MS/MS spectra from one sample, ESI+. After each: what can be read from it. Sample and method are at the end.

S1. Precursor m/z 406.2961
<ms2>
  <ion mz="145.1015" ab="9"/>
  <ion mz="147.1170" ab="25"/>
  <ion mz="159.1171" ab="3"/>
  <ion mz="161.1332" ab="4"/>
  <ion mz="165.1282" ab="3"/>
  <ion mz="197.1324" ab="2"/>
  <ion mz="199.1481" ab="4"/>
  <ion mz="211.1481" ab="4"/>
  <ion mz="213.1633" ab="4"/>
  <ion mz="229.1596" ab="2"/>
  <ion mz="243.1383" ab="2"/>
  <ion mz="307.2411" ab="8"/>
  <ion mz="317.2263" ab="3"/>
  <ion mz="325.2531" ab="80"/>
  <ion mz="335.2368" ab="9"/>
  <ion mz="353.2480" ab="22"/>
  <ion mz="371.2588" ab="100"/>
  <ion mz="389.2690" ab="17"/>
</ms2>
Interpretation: Composition C24H40NO4+; not identified further. Class: Steroids and steroid derivatives. It comes off at 5.2 min.
Peak formulas, by exact mass: 145.1015 C11H13+; 147.1170 C11H15+; 213.1633 C16H21+; 325.2531 C23H33O+ (CH7NO3 lost); 335.2368 C24H31O+ (H9NO3 lost); 353.2480 C24H33O2+ (2 H2O + NH3 lost); 371.2588 C24H35O3+ (H2O + NH3 lost); 389.2690 C24H37O4+ (NH3 lost)

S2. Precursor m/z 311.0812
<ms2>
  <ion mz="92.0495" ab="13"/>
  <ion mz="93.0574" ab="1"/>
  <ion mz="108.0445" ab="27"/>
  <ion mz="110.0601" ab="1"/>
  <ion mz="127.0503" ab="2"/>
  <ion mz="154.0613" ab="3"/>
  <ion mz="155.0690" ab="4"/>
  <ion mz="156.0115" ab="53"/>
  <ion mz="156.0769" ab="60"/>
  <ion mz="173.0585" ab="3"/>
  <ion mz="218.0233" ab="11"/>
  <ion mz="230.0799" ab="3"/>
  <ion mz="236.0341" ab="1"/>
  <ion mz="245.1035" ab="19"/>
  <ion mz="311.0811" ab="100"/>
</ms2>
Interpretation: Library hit: Sulfadimethoxine; C12H14N4O4S; [M+H]+; COc1cc(NS(=O)(=O)c2ccc(N)cc2)nc(OC)n1. Isomers are not excluded. It comes off at 3.0 min.
Peak formulas, by exact mass: 92.0495 C6H6N+; 108.0445 C6H6NO+; 110.0601 C6H8NO+; 127.0503 C5H7N2O2+; 154.0613 C6H8N3O2+; 156.0115 C6H6NO2S+; 156.0769 C6H10N3O2+; 218.0233 C6H8N3O4S+ (C6H7N lost); 245.1035 C12H13N4O2+ (H2O2S lost); 311.0811 C12H15N4O4S+ (precursor)

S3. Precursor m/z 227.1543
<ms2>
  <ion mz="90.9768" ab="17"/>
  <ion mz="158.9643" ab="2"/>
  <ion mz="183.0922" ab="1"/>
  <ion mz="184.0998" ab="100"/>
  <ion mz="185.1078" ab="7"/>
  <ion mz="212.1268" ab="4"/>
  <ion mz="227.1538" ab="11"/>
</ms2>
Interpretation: Best structure, with high confidence: N-Isopropyl-N-phenyl-p-phenylenediamine, CC(C)Nc1ccc(Nc2ccccc2)cc1 (C15H18N2, [M+H]+). Class: Organonitrogen compounds. It comes off at 7.5 min.
Possible structures for C15H18N2 [M+H]+ (probability): N-Isopropyl-N-phenyl-p-phenylenediamine, CC(C)Nc1ccc(Nc2ccccc2)cc1 0.98; something else 0.02
Peak formulas, by exact mass: 184.0998 C12H12N2+•; 185.1078 C12H13N2+ (C3H6 lost); 227.1538 C15H19N2+ (precursor)

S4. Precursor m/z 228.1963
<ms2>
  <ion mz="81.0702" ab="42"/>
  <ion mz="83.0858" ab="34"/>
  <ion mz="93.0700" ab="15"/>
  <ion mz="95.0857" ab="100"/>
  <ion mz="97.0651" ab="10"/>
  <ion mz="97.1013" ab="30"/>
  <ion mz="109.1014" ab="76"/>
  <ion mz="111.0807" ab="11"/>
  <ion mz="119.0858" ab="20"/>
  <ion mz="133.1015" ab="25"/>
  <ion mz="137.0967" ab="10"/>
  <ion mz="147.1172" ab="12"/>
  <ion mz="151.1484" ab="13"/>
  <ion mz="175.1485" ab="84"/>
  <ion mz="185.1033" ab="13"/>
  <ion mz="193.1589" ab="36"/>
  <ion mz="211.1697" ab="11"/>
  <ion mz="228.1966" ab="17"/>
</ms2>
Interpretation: Composition C13H26NO2+; not identified further. Class: Fatty Acyls. It comes off at 4.2 min.
Peak formulas, by exact mass: 81.0702 C6H9+; 83.0858 C6H11+; 93.0700 C7H9+; 95.0857 C7H11+; 97.0651 C6H9O+; 97.1013 C7H13+; 109.1014 C8H13+; 111.0807 C7H11O+; 119.0858 C9H11+; 133.1015 C10H13+ (C3H13NO2 lost); 147.1172 C11H15+ (C2H11NO2 lost); 151.1484 C11H19+ (C2H7NO2 lost); 175.1485 C13H19+ (2 H2O + NH3 lost); 193.1589 C13H21O+ (H2O + NH3 lost); 211.1697 C13H23O2+ (NH3 lost); 228.1966 C13H26NO2+ (precursor)

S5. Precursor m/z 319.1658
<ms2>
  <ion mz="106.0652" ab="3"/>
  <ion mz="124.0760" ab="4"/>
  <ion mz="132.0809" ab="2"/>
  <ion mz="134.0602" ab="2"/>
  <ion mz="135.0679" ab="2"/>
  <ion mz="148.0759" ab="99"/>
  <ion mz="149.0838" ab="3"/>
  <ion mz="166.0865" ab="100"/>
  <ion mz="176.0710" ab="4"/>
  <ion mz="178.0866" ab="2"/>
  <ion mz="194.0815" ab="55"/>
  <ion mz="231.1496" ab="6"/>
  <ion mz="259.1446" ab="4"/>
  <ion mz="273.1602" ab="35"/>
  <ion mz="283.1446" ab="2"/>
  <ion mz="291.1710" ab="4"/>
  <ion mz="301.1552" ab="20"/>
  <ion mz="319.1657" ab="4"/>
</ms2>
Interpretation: Composition C17H23N2O4+; not identified further. It comes off at 2.7 min.
Peak formulas, by exact mass: 124.0760 C7H10NO+; 148.0759 C9H10NO+; 166.0865 C9H12NO2+; 194.0815 C10H12NO3+; 231.1496 C14H19N2O+ (C3H4O3 lost); 259.1446 C15H19N2O2+ (C2H4O2 lost); 273.1602 C16H21N2O2+ (CH2O2 lost); 301.1552 C17H21N2O3+ (H2O lost); 319.1657 C17H23N2O4+ (precursor)

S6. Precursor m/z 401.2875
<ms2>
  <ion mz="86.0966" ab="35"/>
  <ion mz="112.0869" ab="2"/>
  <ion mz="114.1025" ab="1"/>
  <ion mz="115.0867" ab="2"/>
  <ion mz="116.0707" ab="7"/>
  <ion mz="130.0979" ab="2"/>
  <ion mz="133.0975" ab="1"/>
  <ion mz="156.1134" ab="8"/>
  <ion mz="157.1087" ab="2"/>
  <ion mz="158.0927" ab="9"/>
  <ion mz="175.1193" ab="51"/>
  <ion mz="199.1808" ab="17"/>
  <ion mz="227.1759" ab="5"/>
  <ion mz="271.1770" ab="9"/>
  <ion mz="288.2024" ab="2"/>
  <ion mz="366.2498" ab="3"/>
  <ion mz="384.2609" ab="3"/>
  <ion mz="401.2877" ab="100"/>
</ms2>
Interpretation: isoleucylleucylarginine, CCC(C)C(N)C(=O)NC(CC(C)C)C(=O)NC(CCCN=C(N)N)C(=O)O or a close isomer (C18H36N6O4, [M+H]+). Class: Polypeptides. It comes off at 0.8 min.
Possible structures for C18H36N6O4 [M+H]+ (probability): leucylleucylarginine, CC(C)CC(N)C(=O)NC(CC(C)C)C(=O)NC(CCCN=C(N)N)C(=O)O 0.30; isoleucylleucylarginine, CCC(C)C(N)C(=O)NC(CC(C)C)C(=O)NC(CCCN=C(N)N)C(=O)O 0.04; leucylisoleucylarginine, CCC(C)C(NC(=O)C(N)CC(C)C)C(=O)NC(CCCN=C(N)N)C(=O)O 0.03; something else 0.63
Peak formulas, by exact mass: 86.0966 C5H12N+; 112.0869 C5H10N3+; 116.0707 C5H10NO2+; 130.0979 C5H12N3O+; 156.1134 C7H14N3O+; 158.0927 C6H12N3O2+; 175.1193 C6H15N4O2+; 199.1808 C11H23N2O+; 227.1759 C12H23N2O2+; 271.1770 C12H23N4O3+; 366.2498 C18H32N5O3+ (H2O + NH3 lost); 384.2609 C18H34N5O4+ (NH3 lost); 401.2877 C18H37N6O4+ (precursor)

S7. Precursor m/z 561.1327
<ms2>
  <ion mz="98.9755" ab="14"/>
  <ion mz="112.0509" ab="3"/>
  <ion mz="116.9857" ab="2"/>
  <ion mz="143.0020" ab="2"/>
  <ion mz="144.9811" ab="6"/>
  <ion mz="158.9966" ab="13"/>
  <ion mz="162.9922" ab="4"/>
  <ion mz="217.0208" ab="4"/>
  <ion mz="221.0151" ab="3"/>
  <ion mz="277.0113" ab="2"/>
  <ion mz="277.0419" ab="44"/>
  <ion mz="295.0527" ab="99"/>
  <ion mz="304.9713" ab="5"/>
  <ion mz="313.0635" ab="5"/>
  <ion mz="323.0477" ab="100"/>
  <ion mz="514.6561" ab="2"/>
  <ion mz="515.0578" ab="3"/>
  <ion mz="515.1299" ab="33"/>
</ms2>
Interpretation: No annotation. It comes off at 0.9 min.

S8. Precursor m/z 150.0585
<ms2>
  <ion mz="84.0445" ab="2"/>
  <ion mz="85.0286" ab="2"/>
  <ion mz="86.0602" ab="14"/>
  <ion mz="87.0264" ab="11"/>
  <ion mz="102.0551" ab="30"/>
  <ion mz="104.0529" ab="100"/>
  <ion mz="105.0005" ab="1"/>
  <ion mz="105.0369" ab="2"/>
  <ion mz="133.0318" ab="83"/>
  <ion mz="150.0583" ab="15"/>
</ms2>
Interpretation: Best structure, with high confidence: Methionine, CSCCC(N)C(=O)O (C5H11NO2S, [M+H]+). Class: Carboxylic acids and derivatives. It comes off at 0.6 min.
Possible structures for C5H11NO2S [M+H]+ (probability): Methionine, CSCCC(N)C(=O)O 0.91; something else 0.09
Peak formulas, by exact mass: 86.0602 C4H8NO+ (CH4OS lost); 87.0264 C4H7S+ (CH5NO2 lost); 102.0551 C4H8NO2+ (CH4S lost); 104.0529 C4H10NS+ (CH2O2 lost); 133.0318 C5H9O2S+ (NH3 lost); 150.0583 C5H12NO2S+ (precursor)

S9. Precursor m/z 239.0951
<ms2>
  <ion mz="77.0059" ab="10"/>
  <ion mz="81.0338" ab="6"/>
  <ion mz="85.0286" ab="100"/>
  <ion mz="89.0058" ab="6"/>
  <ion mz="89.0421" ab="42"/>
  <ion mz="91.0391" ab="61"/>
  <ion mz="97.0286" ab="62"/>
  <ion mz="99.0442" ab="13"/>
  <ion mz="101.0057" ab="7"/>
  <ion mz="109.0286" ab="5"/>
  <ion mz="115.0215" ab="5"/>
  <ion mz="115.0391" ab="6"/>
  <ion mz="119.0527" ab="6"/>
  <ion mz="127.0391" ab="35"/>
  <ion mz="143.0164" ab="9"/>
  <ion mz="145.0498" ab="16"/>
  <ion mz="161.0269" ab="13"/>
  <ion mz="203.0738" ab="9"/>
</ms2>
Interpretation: Composition C9H19O5S+; not identified further. Class: Organooxygen compounds. It comes off at 0.9 min.
Peak formulas, by exact mass: 77.0059 C2H5OS+; 81.0338 C5H5O+; 85.0286 C4H5O2+; 89.0058 C3H5OS+; 89.0421 C4H9S+; 91.0391 C3H7O3+; 97.0286 C5H5O2+; 99.0442 C5H7O2+; 101.0057 C4H5OS+; 109.0286 C6H5O2+; 115.0215 C5H7OS+; 115.0391 C5H7O3+; 119.0527 C5H11OS+; 127.0391 C6H7O3+; 143.0164 C6H7O2S+ (C3H12O3 lost); 145.0498 C6H9O4+ (C3H10OS lost); 161.0269 C6H9O3S+ (C3H10O2 lost); 203.0738 C9H15O3S+ (2 H2O lost)

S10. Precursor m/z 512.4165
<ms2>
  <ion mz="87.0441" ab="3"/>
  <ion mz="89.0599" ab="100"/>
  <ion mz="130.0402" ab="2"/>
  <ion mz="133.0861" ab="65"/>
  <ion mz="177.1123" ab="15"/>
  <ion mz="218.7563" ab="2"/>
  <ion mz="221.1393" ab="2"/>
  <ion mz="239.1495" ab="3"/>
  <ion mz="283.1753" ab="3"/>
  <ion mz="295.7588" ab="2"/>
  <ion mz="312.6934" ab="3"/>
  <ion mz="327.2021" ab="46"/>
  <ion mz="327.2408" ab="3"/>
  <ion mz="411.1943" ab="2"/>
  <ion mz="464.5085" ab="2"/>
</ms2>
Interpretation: Likely formula C26H54O8 ([M+NH4]+, ion C26H58NO8+). Class: Organooxygen compounds. It comes off at 6.7 min.
Possible structures for C26H54O8 [M+NH4]+ (probability): Dodecylheptaglycol, CCCCCCCCCCCCOCCOCCOCCOCCOCCOCCOCCO 0.30; CCCCCCCCCCC(C)OCCOCCOCCOCCOCCOCCOCCO (in silico) 0.05; something else 0.65
Peak formulas, by exact mass: 89.0599 C4H9O2+; 133.0861 C6H13O3+; 177.1123 C8H17O4+; 327.2021 C14H31O8+

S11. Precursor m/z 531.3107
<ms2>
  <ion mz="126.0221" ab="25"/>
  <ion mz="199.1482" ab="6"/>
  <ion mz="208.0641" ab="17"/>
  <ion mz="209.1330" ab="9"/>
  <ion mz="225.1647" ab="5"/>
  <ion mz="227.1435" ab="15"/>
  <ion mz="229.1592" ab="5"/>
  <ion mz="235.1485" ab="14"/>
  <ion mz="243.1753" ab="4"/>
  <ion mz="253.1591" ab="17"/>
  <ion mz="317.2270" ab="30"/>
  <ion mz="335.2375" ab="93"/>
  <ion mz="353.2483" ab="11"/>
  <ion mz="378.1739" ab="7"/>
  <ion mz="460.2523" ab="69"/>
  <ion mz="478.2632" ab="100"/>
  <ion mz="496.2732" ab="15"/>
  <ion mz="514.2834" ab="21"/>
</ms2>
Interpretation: Likely formula C26H43NO7S ([M+NH4]+, ion C26H47N2O7S+). Class: Steroids and steroid derivatives. It comes off at 2.6 min.
Possible structures for C26H43NO7S [M+NH4]+ (probability): 7-oxo-taurodeoxycholate, CC(CCC(=O)NCCS(=O)(=O)O)C1CCC2C3C(=O)CC4CC(O)CCC4(C)C3CC(O)C12C 0.44; something else 0.56
Peak formulas, by exact mass: 126.0221 C2H8NO3S+; 199.1482 C15H19+; 208.0641 C7H14NO4S+; 225.1647 C17H21+; 227.1435 C16H19O+; 229.1592 C16H21O+; 460.2523 C26H38NO4S+ (H9NO3 lost); 478.2632 C26H40NO5S+ (2 H2O + NH3 lost); 496.2732 C26H42NO6S+ (H2O + NH3 lost); 514.2834 C26H44NO7S+ (NH3 lost)

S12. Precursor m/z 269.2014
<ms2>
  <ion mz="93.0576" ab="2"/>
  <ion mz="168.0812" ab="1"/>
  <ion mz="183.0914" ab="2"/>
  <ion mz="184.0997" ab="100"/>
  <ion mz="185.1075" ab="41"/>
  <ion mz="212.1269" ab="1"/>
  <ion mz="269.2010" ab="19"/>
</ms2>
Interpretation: Level 2: 6PPD | C18H24N2 | [M+H]+ | CC(C)CC(C)Nc1ccc(Nc2ccccc2)cc1. It comes off at 3.7 min.
Peak formulas, by exact mass: 168.0812 C12H10N+; 183.0914 C12H11N2+ (C6H14 lost); 184.0997 C12H12N2+•; 185.1075 C12H13N2+ (C6H12 lost); 269.2010 C18H25N2+ (precursor)

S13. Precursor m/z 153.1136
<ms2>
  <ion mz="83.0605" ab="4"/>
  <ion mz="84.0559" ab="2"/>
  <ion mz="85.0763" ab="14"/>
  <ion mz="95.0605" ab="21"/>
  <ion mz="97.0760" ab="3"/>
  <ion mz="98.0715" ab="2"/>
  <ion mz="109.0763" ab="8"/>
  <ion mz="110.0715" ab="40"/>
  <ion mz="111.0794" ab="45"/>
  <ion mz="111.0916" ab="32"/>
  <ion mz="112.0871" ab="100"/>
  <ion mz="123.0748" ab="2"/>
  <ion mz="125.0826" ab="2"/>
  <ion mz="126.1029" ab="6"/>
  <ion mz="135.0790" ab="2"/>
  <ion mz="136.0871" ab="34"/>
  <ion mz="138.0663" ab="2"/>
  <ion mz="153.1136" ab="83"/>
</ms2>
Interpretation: Composition C7H13N4+; not identified further. It comes off at 7.6 min.
Peak formulas, by exact mass: 85.0763 C4H9N2+ (C3H4N2 lost); 95.0605 C5H7N2+ (C2H6N2 lost); 109.0763 C6H9N2+ (CH4N2 lost); 110.0715 C5H8N3+ (C2H5N lost); 111.0916 C6H11N2+ (CH2N2 lost); 112.0871 C5H10N3+ (C2H3N lost); 126.1029 C6H12N3+ (HCN lost); 136.0871 C7H10N3+ (NH3 lost); 153.1136 C7H13N4+ (precursor)

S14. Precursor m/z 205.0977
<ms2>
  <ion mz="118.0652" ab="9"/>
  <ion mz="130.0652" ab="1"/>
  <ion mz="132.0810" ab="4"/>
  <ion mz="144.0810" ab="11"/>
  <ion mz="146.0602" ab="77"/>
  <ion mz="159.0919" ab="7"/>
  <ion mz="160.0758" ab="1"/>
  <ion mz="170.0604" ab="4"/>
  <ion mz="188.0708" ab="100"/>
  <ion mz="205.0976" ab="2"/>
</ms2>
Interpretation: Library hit: Tryptophan; C11H12N2O2; [M+H]+; NC(Cc1c[nH]c2ccccc12)C(=O)O. Could also be O=C(O)CNCc1c[nH]c2ccccc12. It comes off at 1.9 min.
Peak formulas, by exact mass: 118.0652 C8H8N+ (C3H5NO2 lost); 130.0652 C9H8N+ (C2H5NO2 lost); 132.0810 C9H10N+ (C2H3NO2 lost); 144.0810 C10H10N+ (CH3NO2 lost); 146.0602 C9H8NO+ (C2H5NO lost); 159.0919 C10H11N2+ (CH2O2 lost); 160.0758 C10H10NO+ (CH3NO lost); 170.0604 C11H8NO+ (H2O + NH3 lost); 188.0708 C11H10NO2+ (NH3 lost); 205.0976 C11H13N2O2+ (precursor)

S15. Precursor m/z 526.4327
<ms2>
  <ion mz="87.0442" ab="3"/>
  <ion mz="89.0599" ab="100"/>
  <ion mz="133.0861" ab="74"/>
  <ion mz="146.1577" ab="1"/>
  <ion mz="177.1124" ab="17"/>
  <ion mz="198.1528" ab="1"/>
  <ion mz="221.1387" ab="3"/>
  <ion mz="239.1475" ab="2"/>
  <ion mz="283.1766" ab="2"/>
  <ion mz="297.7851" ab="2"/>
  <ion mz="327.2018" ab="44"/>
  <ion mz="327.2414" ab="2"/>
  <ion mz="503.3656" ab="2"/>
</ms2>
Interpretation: Likely formula C27H56O8 ([M+NH4]+, ion C27H60NO8+). Class: Organooxygen compounds. It comes off at 7.1 min.
Possible structures for C27H56O8 [M+NH4]+ (probability): CCCCCCCCCCCCCOCCOCCOCCOCCOCCOCCOCCO 0.19; CCCCCCCCCCCC(C)OCCOCCOCCOCCOCCOCCOCCO (in silico) 0.10; something else 0.71
Peak formulas, by exact mass: 327.2018 C14H31O8+

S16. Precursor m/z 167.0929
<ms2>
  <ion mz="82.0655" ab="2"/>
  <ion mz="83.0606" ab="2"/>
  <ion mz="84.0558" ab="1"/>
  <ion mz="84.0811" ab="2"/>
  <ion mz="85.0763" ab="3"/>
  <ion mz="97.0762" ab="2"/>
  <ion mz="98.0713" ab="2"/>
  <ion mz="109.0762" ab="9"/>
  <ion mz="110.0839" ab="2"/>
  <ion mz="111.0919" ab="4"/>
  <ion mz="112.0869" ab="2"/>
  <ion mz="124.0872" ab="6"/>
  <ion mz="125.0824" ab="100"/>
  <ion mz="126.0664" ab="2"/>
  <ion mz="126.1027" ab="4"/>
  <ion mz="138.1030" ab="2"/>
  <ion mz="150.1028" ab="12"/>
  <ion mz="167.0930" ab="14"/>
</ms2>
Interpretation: Likely formula C7H10N4O ([M+H]+, ion C7H11N4O+). Class: Organonitrogen compounds. It comes off at 7.5 min.
Possible structures for C7H10N4O [M+H]+ (probability): CC(=O)Nc1nc(C)nc(C)n1 (in silico) 0.09; CC(=O)Nc1nnc(C)c(C)n1 (in silico) 0.05; N-(4-amino-2-methylpyrimidin-5-yl)acetamide, CC(=O)Nc1cnc(C)nc1N 0.04; something else 0.82
Peak formulas, by exact mass: 109.0762 C6H9N2+ (CH2N2O lost); 124.0872 C6H10N3+ (HNCO lost); 125.0824 C5H9N4+ (C2H2O lost); 167.0930 C7H11N4O+ (precursor)

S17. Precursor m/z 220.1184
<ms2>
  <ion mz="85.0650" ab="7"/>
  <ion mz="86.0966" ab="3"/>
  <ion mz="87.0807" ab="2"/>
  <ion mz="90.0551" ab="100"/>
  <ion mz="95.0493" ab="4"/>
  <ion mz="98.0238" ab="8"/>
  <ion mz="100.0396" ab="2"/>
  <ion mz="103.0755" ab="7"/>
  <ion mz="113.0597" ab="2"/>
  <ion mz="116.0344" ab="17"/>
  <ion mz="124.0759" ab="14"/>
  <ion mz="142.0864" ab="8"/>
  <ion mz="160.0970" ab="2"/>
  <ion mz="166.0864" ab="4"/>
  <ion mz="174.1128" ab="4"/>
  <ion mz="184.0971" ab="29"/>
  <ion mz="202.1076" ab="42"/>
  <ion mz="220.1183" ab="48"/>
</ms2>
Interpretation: Level 2: pantothenic acid | C9H17NO5 | [M+H]+ | CC(C)(CO)C(O)C(=O)NCCC(=O)O. It comes off at 1.0 min.
Peak formulas, by exact mass: 85.0650 C5H9O+; 86.0966 C5H12N+; 87.0807 C5H11O+; 90.0551 C3H8NO2+; 95.0493 C6H7O+; 98.0238 C4H4NO2+; 100.0396 C4H6NO2+; 103.0755 C5H11O2+; 113.0597 C6H9O2+; 116.0344 C4H6NO3+; 124.0759 C7H10NO+ (C2H8O4 lost); 142.0864 C7H12NO2+ (C2H6O3 lost); 160.0970 C7H14NO3+ (C2H4O2 lost); 166.0864 C9H12NO2+ (3 H2O lost); 174.1128 C8H16NO3+ (CH2O2 lost); 184.0971 C9H14NO3+ (2 H2O lost); 202.1076 C9H16NO4+ (H2O lost); 220.1183 C9H18NO5+ (precursor)

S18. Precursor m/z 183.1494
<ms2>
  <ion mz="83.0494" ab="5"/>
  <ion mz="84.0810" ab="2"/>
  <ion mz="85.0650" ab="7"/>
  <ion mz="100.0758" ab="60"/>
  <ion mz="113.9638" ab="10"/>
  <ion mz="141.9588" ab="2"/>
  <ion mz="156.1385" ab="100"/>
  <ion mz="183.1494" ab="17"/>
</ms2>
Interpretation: Composition C10H19N2O+; not identified further. It comes off at 3.0 min.
Peak formulas, by exact mass: 83.0494 C5H7O+; 85.0650 C5H9O+ (C5H10N2 lost); 100.0758 C5H10NO+ (C5H9N lost); 156.1385 C9H18NO+ (HCN lost); 183.1494 C10H19N2O+ (precursor)

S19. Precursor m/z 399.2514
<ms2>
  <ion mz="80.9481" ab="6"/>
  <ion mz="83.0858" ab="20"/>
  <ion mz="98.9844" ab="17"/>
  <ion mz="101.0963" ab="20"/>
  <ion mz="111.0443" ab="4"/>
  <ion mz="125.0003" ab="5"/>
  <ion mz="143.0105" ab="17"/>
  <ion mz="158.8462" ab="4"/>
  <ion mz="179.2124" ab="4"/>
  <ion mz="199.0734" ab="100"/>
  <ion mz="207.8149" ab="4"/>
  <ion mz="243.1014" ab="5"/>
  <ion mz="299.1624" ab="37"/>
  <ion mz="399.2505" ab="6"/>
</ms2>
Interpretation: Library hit: Tri(butoxyethyl)phosphate; C18H39O7P; [M+H]+; C(COCCCC)OP(=O)(OCCOCCCC)OCCOCCCC. It comes off at 6.3 min.
Peak formulas, by exact mass: 83.0858 C6H11+; 98.9844 H4O4P+; 101.0963 C6H13O+; 125.0003 C2H6O4P+; 143.0105 C2H8O5P+; 199.0734 C6H16O5P+; 299.1624 C12H28O6P+; 399.2505 C18H40O7P+ (precursor)

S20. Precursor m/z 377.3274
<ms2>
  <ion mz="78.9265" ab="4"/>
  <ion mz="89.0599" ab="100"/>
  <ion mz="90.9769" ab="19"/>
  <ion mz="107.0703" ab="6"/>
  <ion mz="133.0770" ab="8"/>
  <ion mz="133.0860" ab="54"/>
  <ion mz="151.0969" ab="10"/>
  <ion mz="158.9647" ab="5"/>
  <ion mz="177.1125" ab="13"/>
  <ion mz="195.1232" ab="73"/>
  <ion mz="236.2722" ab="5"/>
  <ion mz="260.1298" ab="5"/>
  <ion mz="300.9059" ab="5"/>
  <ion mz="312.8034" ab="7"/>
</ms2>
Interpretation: Likely formula C21H44O5 ([M+H]+, ion C21H45O5+). It comes off at 7.2 min.
Possible structures for C21H44O5 [M+H]+ (probability): 2-[2-[2-(2-tridecoxyethoxy)ethoxy]ethoxy]ethanol, CCCCCCCCCCCCCOCCOCCOCCOCCO 0.46; 2-[2-[2-[2-(11-methyldodecoxy)ethoxy]ethoxy]ethoxy]ethanol, CC(C)CCCCCCCCCCOCCOCCOCCOCCO 0.03; something else 0.51
Peak formulas, by exact mass: 107.0703 C4H11O3+; 151.0969 C6H15O4+; 195.1232 C8H19O5+

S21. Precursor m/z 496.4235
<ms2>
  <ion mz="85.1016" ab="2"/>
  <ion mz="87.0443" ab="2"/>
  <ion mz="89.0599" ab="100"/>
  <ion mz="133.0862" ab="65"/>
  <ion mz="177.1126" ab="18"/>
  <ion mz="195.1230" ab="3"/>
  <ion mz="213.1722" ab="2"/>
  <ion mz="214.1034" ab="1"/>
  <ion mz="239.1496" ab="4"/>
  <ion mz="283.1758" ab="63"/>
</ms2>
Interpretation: Likely formula C26H54O7 ([M+NH4]+, ion C26H58NO7+). Class: Organooxygen compounds. It comes off at 7.4 min.
Possible structures for C26H54O7 [M+NH4]+ (probability): 3,6,9,12,15,18-Hexaoxadotriacontan-1-ol, CCCCCCCCCCCCCCOCCOCCOCCOCCOCCOCCO 0.30; CCCCCCCCCCCCC(C)OCCOCCOCCOCCOCCOCCO (in silico) 0.07; something else 0.63
Peak formulas, by exact mass: 283.1758 C12H27O7+

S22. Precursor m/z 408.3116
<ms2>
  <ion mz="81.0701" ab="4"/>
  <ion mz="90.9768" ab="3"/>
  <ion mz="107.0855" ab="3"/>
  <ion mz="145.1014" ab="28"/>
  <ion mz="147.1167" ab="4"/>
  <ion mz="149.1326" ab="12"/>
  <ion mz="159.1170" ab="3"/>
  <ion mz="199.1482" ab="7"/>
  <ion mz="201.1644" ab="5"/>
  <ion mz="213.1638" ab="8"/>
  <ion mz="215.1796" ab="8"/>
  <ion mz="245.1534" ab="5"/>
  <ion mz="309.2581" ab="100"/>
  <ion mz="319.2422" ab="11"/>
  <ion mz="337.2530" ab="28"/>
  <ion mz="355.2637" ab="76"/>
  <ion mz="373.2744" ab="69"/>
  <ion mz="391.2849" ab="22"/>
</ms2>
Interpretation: [M+NH4]+ of C24H38O4. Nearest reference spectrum 12-Ketolithocholic acid, CC(CCC(=O)O)C1CCC2C3CCC4CC(O)CCC4(C)C3CC(=O)C12C; the fit is partial, so an isomer is as likely. Compound class: Steroids and steroid derivatives. It comes off at 5.0 min.
Peak formulas, by exact mass: 81.0701 C6H9+; 107.0855 C8H11+; 145.1014 C11H13+; 147.1167 C11H15+; 149.1326 C11H17+; 159.1170 C12H15+; 199.1482 C15H19+; 201.1644 C15H21+; 213.1638 C16H21+; 215.1796 C16H23+; 309.2581 C23H33+ (CH9NO4 lost); 337.2530 C24H33O+ (H9NO3 lost); 355.2637 C24H35O2+ (2 H2O + NH3 lost); 373.2744 C24H37O3+ (H2O + NH3 lost); 391.2849 C24H39O4+ (NH3 lost)

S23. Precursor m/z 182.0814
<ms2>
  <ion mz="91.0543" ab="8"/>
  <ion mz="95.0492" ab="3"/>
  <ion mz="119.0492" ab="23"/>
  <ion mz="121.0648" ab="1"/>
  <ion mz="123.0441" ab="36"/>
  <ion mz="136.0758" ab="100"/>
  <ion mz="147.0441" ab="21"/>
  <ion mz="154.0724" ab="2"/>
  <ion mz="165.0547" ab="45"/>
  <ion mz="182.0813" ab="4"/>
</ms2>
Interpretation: Neutral formula C9H11NO3 ([M+H]+); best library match Tyrosine, SMILES NC(Cc1ccc(O)cc1)C(=O)O. It comes off at 0.6 min.
Peak formulas, by exact mass: 91.0543 C7H7+ (C2H5NO3 lost); 95.0492 C6H7O+ (C3H5NO2 lost); 119.0492 C8H7O+ (CH5NO2 lost); 121.0648 C8H9O+ (CH3NO2 lost); 123.0441 C7H7O2+ (C2H5NO lost); 136.0758 C8H10NO+ (CH2O2 lost); 147.0441 C9H7O2+ (H2O + NH3 lost); 165.0547 C9H9O3+ (NH3 lost); 182.0813 C9H12NO3+ (precursor)

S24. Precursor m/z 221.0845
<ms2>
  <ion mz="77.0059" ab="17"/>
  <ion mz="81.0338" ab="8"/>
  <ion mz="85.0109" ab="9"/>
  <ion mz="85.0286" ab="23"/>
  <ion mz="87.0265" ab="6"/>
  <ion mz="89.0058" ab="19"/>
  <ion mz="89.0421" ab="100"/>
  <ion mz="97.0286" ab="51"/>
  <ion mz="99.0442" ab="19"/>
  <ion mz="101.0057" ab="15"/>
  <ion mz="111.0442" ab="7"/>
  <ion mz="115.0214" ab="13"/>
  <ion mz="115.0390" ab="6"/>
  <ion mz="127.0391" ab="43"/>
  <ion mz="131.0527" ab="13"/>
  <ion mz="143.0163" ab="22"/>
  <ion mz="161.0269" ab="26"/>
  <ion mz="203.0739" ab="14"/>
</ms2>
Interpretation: Composition C9H17O4S+; not identified further. Class: Organooxygen compounds. It comes off at 0.9 min.
Peak formulas, by exact mass: 77.0059 C2H5OS+; 81.0338 C5H5O+; 85.0109 C4H5S+; 85.0286 C4H5O2+; 87.0265 C4H7S+; 89.0058 C3H5OS+; 89.0421 C4H9S+; 97.0286 C5H5O2+; 99.0442 C5H7O2+; 101.0057 C4H5OS+; 111.0442 C6H7O2+; 115.0214 C5H7OS+; 115.0390 C5H7O3+; 127.0391 C6H7O3+ (C3H10OS lost); 131.0527 C6H11OS+ (C3H6O3 lost); 143.0163 C6H7O2S+ (C3H10O2 lost); 161.0269 C6H9O3S+ (C3H8O lost); 203.0739 C9H15O3S+ (H2O lost)

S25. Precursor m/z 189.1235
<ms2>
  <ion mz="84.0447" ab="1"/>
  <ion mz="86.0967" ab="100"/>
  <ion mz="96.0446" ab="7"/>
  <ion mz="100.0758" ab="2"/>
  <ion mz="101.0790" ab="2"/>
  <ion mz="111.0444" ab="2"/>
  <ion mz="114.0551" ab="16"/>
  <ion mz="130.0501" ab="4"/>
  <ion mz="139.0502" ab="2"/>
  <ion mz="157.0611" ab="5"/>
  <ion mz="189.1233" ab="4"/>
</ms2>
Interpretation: Likely formula C8H16N2O3 ([M+H]+, ion C8H17N2O3+). It comes off at 0.7 min.
Peak formulas, by exact mass: 86.0967 C5H12N+; 96.0446 C5H6NO+ (C3H11NO2 lost); 114.0551 C5H8NO2+ (C3H9NO lost); 130.0501 C5H8NO3+ (C3H9N lost); 189.1233 C8H17N2O3+ (precursor)

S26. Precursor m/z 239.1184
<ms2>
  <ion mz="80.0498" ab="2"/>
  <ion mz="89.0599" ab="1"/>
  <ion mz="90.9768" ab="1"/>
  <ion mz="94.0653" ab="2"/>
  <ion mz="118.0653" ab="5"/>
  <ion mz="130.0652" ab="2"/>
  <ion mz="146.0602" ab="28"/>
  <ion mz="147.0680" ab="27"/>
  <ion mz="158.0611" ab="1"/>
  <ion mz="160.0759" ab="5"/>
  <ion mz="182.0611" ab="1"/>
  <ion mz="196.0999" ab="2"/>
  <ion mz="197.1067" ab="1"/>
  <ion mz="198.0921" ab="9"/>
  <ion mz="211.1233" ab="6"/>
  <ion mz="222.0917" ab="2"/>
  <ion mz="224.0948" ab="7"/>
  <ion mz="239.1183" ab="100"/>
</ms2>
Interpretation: Composition C15H15N2O+; not identified further. It comes off at 7.4 min.
Peak formulas, by exact mass: 80.0498 C5H6N+; 94.0653 C6H8N+; 118.0653 C8H8N+; 130.0652 C9H8N+; 146.0602 C9H8NO+ (C6H7N lost); 147.0680 C9H9NO+•; 158.0611 C10H8NO+ (C5H7N lost); 160.0759 C10H10NO+ (C5H5N lost); 198.0921 C13H12NO+ (C2H3N lost); 211.1233 C14H15N2+ (CO lost); 222.0917 C15H12NO+ (NH3 lost); 224.0948 C14H12N2O+•; 239.1183 C15H15N2O+ (precursor)

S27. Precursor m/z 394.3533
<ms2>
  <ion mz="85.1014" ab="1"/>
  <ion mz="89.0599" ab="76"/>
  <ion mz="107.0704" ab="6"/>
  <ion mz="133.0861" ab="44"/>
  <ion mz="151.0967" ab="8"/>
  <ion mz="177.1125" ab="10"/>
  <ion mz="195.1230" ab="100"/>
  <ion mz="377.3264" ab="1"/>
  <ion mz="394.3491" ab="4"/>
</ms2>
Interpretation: Likely formula C21H44O5 ([M+NH4]+, ion C21H48NO5+). Class: Organooxygen compounds. It comes off at 7.2 min.
Possible structures for C21H44O5 [M+NH4]+ (probability): 2-[2-[2-(2-tridecoxyethoxy)ethoxy]ethoxy]ethanol, CCCCCCCCCCCCCOCCOCCOCCOCCO 0.13; 2-[2-[2-(2-tridecan-7-yloxyethoxy)ethoxy]ethoxy]ethanol, CCCCCCC(CCCCCC)OCCOCCOCCOCCO 0.06; CCCCCCCCCCCC(C)OCCOCCOCCOCCO (in silico) 0.04; something else 0.77
Peak formulas, by exact mass: 107.0704 C4H11O3+; 151.0967 C6H15O4+; 195.1230 C8H19O5+; 394.3491 C21H48NO5+ (precursor)

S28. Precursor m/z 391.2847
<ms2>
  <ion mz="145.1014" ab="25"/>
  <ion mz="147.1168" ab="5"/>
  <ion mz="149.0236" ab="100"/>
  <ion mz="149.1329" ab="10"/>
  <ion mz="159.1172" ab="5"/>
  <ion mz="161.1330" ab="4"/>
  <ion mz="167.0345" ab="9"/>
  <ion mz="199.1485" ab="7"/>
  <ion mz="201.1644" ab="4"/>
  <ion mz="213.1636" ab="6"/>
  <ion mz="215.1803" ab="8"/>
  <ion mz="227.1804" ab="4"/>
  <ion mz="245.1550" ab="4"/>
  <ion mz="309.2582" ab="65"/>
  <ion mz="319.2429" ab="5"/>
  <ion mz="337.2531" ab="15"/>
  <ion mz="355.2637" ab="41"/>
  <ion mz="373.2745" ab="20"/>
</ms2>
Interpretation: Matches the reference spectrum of 12-Ketolithocholic acid. Formula C24H38O4, ion [M+H]+, structure CC(CCC(=O)O)C1CCC2C3CCC4CC(O)CCC4(C)C3CC(=O)C12C. (Lipids and lipid-like molecules > Steroids and steroid derivatives) Possibly an in-source product of S22. It comes off at 5.1 min.
Peak formulas, by exact mass: 145.1014 C11H13+; 147.1168 C11H15+; 149.0236 C8H5O3+; 149.1329 C11H17+; 159.1172 C12H15+; 161.1330 C12H17+; 167.0345 C8H7O4+; 199.1485 C15H19+; 201.1644 C15H21+; 213.1636 C16H21+; 215.1803 C16H23+; 227.1804 C17H23+; 309.2582 C23H33+ (CH6O4 lost); 319.2429 C24H31+ (H8O4 lost); 337.2531 C24H33O+ (3 H2O lost); 355.2637 C24H35O2+ (2 H2O lost); 373.2745 C24H37O3+ (H2O lost)

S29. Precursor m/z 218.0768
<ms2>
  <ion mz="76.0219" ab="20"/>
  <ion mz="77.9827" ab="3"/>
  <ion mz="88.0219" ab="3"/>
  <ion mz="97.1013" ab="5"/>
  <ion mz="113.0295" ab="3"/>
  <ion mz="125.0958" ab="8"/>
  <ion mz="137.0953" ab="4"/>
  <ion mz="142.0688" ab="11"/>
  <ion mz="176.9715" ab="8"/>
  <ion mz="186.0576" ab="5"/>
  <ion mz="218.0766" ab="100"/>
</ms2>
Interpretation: No confident match or formula. It comes off at 2.4 min.

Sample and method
Species: Mus musculus
Mass spectrometer: Q Exactive
Preparation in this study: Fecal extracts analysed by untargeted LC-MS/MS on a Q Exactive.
Material: feces
Treatment: BSH active (BSH+)
Medium: high-fat diet
Project: BSH diet mouse fecal QE
Repository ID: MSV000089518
